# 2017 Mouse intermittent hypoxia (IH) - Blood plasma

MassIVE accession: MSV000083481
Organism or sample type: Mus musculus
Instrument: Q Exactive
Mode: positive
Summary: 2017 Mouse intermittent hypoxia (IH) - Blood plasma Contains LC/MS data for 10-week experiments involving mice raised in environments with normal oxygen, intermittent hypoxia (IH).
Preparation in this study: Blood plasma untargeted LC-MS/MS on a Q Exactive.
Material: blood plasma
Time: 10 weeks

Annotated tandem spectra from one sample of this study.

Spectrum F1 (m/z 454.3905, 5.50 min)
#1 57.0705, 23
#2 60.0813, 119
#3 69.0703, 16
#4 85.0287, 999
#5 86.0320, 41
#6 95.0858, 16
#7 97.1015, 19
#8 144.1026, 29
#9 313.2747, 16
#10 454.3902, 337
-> CAR 20:1, C27H51NO4, [M+H]+; acylcarnitine by its class-specific fragments.
Peak assignments: 60.0813 C3H10N+; 85.0287 C4H5O2+; 454.3902 C27H52NO4+ (precursor)

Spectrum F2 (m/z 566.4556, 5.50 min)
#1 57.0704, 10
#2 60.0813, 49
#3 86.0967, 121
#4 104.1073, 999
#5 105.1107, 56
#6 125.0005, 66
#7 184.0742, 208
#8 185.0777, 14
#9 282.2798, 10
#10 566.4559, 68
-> Composition C30H65NO6P+; not identified further. Likely class: Glycerophospholipids. (p = 1.00).
Peak assignments: 60.0813 C3H10N+; 86.0967 C5H12N+; 104.1073 C5H14NO+; 125.0005 C2H6O4P+; 184.0742 C5H15NO4P+; 566.4559 C30H65NO6P+ (precursor)

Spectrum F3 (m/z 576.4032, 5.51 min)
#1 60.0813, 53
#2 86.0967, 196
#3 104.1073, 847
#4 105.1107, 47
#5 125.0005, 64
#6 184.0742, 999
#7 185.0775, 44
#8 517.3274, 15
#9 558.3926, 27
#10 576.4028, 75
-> Fragments are those of a lysophosphatidylcholine. Mass fits LPC 22:2, C30H58NO7P, as [M+H]+. The chain is known only by its carbons and double bonds.
Peak assignments: 60.0813 C3H10N+; 86.0967 C5H12N+; 104.1073 C5H14NO+; 125.0005 C2H6O4P+; 184.0742 C5H15NO4P+; 576.4028 C30H59NO7P+ (precursor)

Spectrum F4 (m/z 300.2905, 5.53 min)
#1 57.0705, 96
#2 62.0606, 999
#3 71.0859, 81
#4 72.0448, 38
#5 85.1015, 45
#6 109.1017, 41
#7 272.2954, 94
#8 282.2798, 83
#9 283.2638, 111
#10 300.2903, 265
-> [M+H]+ of Palmitoylethanolamide (C18H37NO2); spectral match. CCCCCCCCCCCCCCCC(=O)NCCO In shorthand, NAE 16:0. Chain isomers are possible.
Peak assignments: 57.0705 C4H9+; 62.0606 C2H8NO+; 71.0859 C5H11+; 85.1015 C6H13+; 109.1017 C8H13+ loss of C10H25NO2; 282.2798 C18H36NO+ loss of H2O; 283.2638 C18H35O2+ loss of NH3; 300.2903 C18H38NO2+ (precursor)

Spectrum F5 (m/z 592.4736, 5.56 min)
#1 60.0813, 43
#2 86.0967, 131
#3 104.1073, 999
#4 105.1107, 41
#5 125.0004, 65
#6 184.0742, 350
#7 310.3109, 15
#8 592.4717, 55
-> Lipid LPC O-24:1 (C32H66NO6P, [M+H]+); chains and positions are not fixed. (p = 0.95).
Peak assignments: 60.0813 C3H10N+; 86.0967 C5H12N+; 104.1073 C5H14NO+; 125.0004 C2H6O4P+; 184.0742 C5H15NO4P+; 592.4717 C32H67NO6P+ (precursor)

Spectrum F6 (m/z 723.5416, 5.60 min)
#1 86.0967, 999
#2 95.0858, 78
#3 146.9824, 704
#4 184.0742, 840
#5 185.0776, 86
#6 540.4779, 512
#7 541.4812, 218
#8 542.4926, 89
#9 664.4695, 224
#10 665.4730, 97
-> C39H77N2NaO6P+; most likely C39H77N2O6P as [M+Na]+. No structure assigned. Likely class: Sphingolipids. (p = 0.95).
Peak assignments: 86.0967 C5H12N+; 95.0858 C7H11+; 146.9824 C2H5NaO4P+; 664.4695 C36H68NNaO6P+ loss of C3H9N

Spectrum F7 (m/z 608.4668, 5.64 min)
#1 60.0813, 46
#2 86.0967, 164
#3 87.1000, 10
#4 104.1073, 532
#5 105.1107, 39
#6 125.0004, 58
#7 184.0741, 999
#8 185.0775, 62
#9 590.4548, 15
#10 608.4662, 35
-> Lipid: LPC 24:0 (C32H66NO7P, [M+H]+). The spectrum gives chain length, not branching or attachment site.
Peak assignments: 60.0813 C3H10N+; 86.0967 C5H12N+; 104.1073 C5H14NO+; 125.0004 C2H6O4P+; 184.0741 C5H15NO4P+; 608.4662 C32H67NO7P+ (precursor)

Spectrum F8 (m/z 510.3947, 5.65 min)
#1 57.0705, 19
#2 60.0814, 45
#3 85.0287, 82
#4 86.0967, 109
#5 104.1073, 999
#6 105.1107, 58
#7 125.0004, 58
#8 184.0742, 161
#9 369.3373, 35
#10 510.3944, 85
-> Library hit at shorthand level: LPC O-18:0 | C26H56NO6P | [M+H]+.
Peak assignments: 57.0705 C4H9+; 60.0814 C3H10N+; 86.0967 C5H12N+; 104.1073 C5H14NO+; 125.0004 C2H6O4P+; 184.0742 C5H15NO4P+; 510.3944 C26H57NO6P+ (precursor)

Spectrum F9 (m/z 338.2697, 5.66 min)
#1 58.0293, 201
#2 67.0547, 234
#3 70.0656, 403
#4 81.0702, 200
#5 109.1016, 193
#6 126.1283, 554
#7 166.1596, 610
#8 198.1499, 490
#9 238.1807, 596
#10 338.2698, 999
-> Composition C20H36NO3+; not identified further. (p = 0.97).
Peak assignments: 58.0293 C2H4NO+; 67.0547 C5H7+; 70.0656 C4H8N+; 81.0702 C6H9+; 109.1016 C8H13+; 126.1283 C8H16N+; 166.1596 C11H20N+ loss of C9H16O3; 198.1499 C11H20NO2+ loss of C9H16O; 238.1807 C14H24NO2+ loss of C6H12O; 338.2698 C20H36NO3+ (precursor)

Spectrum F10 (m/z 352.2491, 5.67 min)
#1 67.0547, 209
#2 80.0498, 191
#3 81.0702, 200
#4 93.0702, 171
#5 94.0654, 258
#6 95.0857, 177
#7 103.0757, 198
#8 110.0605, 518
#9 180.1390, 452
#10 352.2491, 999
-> Composition C20H34NO4+; not identified further. (p = 0.99).
Peak assignments: 67.0547 C5H7+; 80.0498 C5H6N+; 81.0702 C6H9+; 93.0702 C7H9+; 94.0654 C6H8N+; 95.0857 C7H11+; 103.0757 C5H11O2+; 110.0605 C6H8NO+; 180.1390 C11H18NO+ loss of C9H16O3; 352.2491 C20H34NO4+ (precursor)

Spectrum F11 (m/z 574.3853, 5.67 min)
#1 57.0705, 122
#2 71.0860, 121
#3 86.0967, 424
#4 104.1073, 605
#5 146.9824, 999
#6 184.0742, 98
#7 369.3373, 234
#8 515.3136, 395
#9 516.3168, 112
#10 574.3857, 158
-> C28H58NNaO7P+; most likely C28H58NO7P as [M+Na]+. No structure assigned. Likely class: Glycerophospholipids. (p = 0.95).
Peak assignments: 57.0705 C4H9+; 71.0860 C5H11+; 86.0967 C5H12N+; 104.1073 C5H14NO+; 146.9824 C2H5NaO4P+; 369.3373 C23H45O3+; 515.3136 C25H49NaO7P+ loss of C3H9N; 574.3857 C28H58NNaO7P+ (precursor)

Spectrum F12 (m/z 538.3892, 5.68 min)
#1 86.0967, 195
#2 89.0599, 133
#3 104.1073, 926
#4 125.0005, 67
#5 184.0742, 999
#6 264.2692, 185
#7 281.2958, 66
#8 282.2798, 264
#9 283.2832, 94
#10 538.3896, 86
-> Level 3: LPC 19:0 | C27H56NO7P | [M+H]+.
Peak assignments: 86.0967 C5H12N+; 104.1073 C5H14NO+; 125.0005 C2H6O4P+; 184.0742 C5H15NO4P+; 264.2692 C18H34N+; 282.2798 C18H36NO+; 538.3896 C27H57NO7P+ (precursor)

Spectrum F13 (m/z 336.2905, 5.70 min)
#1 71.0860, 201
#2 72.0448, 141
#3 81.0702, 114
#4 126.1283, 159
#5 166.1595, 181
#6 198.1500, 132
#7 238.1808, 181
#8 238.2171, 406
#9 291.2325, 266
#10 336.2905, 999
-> Composition C21H38NO2+; not identified further. (p = 0.91).
Peak assignments: 71.0860 C5H11+; 72.0448 C3H6NO+; 81.0702 C6H9+; 126.1283 C8H16N+; 166.1595 C11H20N+ loss of C10H18O2; 198.1500 C11H20NO2+ loss of C10H18; 238.1808 C14H24NO2+ loss of C7H14; 238.2171 C15H28NO+ loss of C6H10O; 291.2325 C19H31O2+ loss of C2H7N; 336.2905 C21H38NO2+ (precursor)

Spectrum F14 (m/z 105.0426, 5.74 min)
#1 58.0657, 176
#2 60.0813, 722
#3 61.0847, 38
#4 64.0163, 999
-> Composition C4H6N2Na+; not identified further. This ion alone may not settle the call. (p = 0.93).
Peak assignments: 64.0163 C2H3NNa+ loss of C2H3N

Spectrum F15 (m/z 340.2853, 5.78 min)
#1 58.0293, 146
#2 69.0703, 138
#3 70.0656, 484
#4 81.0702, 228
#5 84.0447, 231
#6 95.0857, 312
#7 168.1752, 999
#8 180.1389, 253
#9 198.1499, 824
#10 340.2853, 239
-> Composition C20H38NO3+; not identified further. (p = 0.99).
Peak assignments: 58.0293 C2H4NO+; 69.0703 C5H9+; 70.0656 C4H8N+; 81.0702 C6H9+; 84.0447 C4H6NO+; 95.0857 C7H11+; 168.1752 C11H22N+ loss of C9H16O3; 180.1389 C11H18NO+ loss of C9H20O2; 198.1499 C11H20NO2+ loss of C9H18O; 340.2853 C20H38NO3+ (precursor)

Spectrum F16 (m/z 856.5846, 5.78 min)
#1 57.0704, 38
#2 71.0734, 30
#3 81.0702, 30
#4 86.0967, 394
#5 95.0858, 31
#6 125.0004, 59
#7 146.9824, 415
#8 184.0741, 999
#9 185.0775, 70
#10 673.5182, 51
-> Lipid PC 42:9 (C50H82NO8P, [M+H]+); chains and positions are not fixed. (p = 0.94).
Peak assignments: 86.0967 C5H12N+; 125.0004 C2H6O4P+; 184.0741 C5H15NO4P+

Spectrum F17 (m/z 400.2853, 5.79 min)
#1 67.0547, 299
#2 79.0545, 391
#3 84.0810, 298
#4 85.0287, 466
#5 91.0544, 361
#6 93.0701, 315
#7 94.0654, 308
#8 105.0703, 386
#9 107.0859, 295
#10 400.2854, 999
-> Composition C25H38NO3+; not identified further. (p = 1.00).
Peak assignments: 67.0547 C5H7+; 79.0545 C6H7+; 84.0810 C5H10N+; 85.0287 C4H5O2+; 91.0544 C7H7+; 93.0701 C7H9+; 94.0654 C6H8N+; 105.0703 C8H9+; 107.0859 C8H11+; 400.2854 C25H38NO3+ (precursor)

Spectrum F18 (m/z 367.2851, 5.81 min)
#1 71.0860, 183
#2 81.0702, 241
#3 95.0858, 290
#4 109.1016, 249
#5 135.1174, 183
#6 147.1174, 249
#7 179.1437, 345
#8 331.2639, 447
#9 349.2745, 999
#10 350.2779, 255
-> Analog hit: FA 18:2;O | [M+H]+ | delta +70.0419 | +C4H6O. Formula C22H38O4, [M+H]+. The scaffold is a hypothesis.
Peak assignments: 81.0702 C6H9+; 95.0858 C7H11+; 109.1016 C8H13+; 135.1174 C10H15+; 147.1174 C11H15+; 179.1437 C12H19O+ loss of C10H20O3; 331.2639 C22H35O2+ loss of 2 H2O; 349.2745 C22H37O3+ loss of H2O

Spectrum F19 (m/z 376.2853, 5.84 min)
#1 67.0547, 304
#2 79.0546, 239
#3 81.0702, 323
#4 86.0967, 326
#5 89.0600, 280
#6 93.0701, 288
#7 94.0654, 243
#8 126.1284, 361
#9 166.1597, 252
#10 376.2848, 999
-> Composition C23H38NO3+; not identified further. (p = 0.98).
Peak assignments: 67.0547 C5H7+; 79.0546 C6H7+; 81.0702 C6H9+; 86.0967 C5H12N+; 93.0701 C7H9+; 94.0654 C6H8N+; 126.1284 C8H16N+; 166.1597 C11H20N+; 376.2848 C23H38NO3+ (precursor)

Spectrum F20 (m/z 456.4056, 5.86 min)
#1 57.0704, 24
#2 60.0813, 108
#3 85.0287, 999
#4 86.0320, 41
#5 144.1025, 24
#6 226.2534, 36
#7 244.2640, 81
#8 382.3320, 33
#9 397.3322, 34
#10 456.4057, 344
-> acylcarnitine; CAR 20:0; C27H53NO4; [M+H]+.
Peak assignments: 60.0813 C3H10N+; 85.0287 C4H5O2+; 244.2640 C15H34NO+; 456.4057 C27H54NO4+ (precursor)
